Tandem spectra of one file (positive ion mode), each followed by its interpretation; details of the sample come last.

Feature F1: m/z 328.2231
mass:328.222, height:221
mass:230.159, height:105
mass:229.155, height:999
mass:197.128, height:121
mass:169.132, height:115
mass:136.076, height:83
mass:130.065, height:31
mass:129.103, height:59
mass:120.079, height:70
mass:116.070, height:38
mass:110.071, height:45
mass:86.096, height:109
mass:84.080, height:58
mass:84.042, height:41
Ion C16H30N3O4+, likely [M+H]+ of C16H29N3O4; structure open. Class: Carboxylic acids and derivatives. tR 2.3 min.
Peak formulas, by exact mass: 84.080 C5H10N+ | 86.096 C5H12N+ | 110.071 C5H8N3+ | 136.076 C8H10NO+ | 197.128 C10H17N2O2+ | 229.155 C11H21N2O3+ | 328.222 C16H30N3O4+ precursor
Candidates for C16H29N3O4 [M+H]+, with the chance of each: 44% Diprotin B, CC(C)CC(NC(=O)C1CCCN1C(=O)C(N)C(C)C)C(=O)O | 30% CCC(C)C(NC(=O)C1CCCN1C(=O)C(N)C(C)C)C(=O)O | 26% other

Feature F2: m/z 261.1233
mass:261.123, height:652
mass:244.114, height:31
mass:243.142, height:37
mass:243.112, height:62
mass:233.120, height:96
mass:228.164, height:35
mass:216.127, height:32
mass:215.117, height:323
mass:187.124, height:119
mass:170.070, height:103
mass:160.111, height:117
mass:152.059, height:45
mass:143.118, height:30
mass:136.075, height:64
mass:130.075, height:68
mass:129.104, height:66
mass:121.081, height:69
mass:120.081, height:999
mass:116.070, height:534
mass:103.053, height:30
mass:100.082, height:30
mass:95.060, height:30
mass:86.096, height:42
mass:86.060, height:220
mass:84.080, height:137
Ion formula C14H17N2O3+; adduct and structure open. Class: Carboxylic acids and derivatives. tR 2.3 min.
Peak formulas, by exact mass: 84.080 C5H10N+ | 86.060 C4H8NO+ | 86.096 C5H12N+ | 116.070 C5H10NO2+ | 136.075 C8H10NO+ | 160.111 C11H14N+ | 187.124 C12H15N2+ | 215.117 C13H15N2O+ | 243.112 C14H15N2O2+ | 261.123 C14H17N2O3+ precursor

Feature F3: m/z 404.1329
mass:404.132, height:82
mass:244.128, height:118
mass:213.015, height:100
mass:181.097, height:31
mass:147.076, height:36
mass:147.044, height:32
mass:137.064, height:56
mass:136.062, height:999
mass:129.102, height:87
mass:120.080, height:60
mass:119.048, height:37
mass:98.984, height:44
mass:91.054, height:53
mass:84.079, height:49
Ion C14H23N5O7P+, likely [M+H]+ of C14H22N5O7P; structure open. Class: Purine nucleotides. tR 2.2 min.
Peak formulas, by exact mass: 84.079 C5H10N+ | 91.054 C7H7+ | 129.102 C6H13N2O+ | 404.132 C14H23N5O7P+ precursor

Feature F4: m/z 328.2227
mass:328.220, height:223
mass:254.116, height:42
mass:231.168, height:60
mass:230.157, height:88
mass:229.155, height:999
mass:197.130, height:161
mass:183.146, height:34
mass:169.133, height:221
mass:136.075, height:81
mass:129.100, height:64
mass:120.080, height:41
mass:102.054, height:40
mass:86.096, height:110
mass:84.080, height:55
Ion C16H30N3O4+, likely [M+H]+ of C16H29N3O4; structure open. Class: Carboxylic acids and derivatives. tR 2.3 min.
Peak formulas, by exact mass: 84.080 C5H10N+ | 86.096 C5H12N+ | 136.075 C8H10NO+ | 169.133 C9H17N2O+ | 229.155 C11H21N2O3+ | 328.220 C16H30N3O4+ precursor
Candidates for C16H29N3O4 [M+H]+, with the chance of each: 44% Diprotin B, CC(C)CC(NC(=O)C1CCCN1C(=O)C(N)C(C)C)C(=O)O | 30% CCC(C)C(NC(=O)C1CCCN1C(=O)C(N)C(C)C)C(=O)O | 26% other

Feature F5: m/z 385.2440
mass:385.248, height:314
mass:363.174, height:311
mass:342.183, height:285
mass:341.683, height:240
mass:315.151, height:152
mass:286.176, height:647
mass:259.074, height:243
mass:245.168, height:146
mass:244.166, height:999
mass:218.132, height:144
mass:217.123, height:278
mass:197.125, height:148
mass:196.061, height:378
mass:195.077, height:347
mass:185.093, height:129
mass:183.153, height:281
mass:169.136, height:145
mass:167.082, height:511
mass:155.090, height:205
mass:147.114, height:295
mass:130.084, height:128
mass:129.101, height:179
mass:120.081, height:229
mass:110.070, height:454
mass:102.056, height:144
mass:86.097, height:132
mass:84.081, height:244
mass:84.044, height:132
Ion C18H33N4O5+, likely [M+H]+ of C18H32N4O5; structure open. tR 2.0 min.
Peak formulas, by exact mass: 84.044 C4H6NO+ | 84.081 C5H10N+ | 86.097 C5H12N+ | 102.056 C4H8NO2+ | 110.070 C5H8N3+ | 129.101 C6H13N2O+ | 147.114 C6H15N2O2+ | 167.082 C8H11N2O2+ | 185.093 C8H13N2O3+ | 195.077 C9H11N2O3+ | 196.061 C12H8N2O+• | 197.125 C5H17N4O4+ | 244.166 C11H22N3O3+ | 286.176 C13H24N3O4+ | 385.248 C18H33N4O5+ precursor

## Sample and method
Species named by the depositors: Homo sapiens
Mass spectrometer: maXis
Strain: Escherichia coli MS 21-1
Extract: SPE, 100% methanol elution
Method: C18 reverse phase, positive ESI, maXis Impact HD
Material: culture supernatant
Medium: reinforced clostridial medium
Setting: aerobic
Title: HMP cultures full set
Accession: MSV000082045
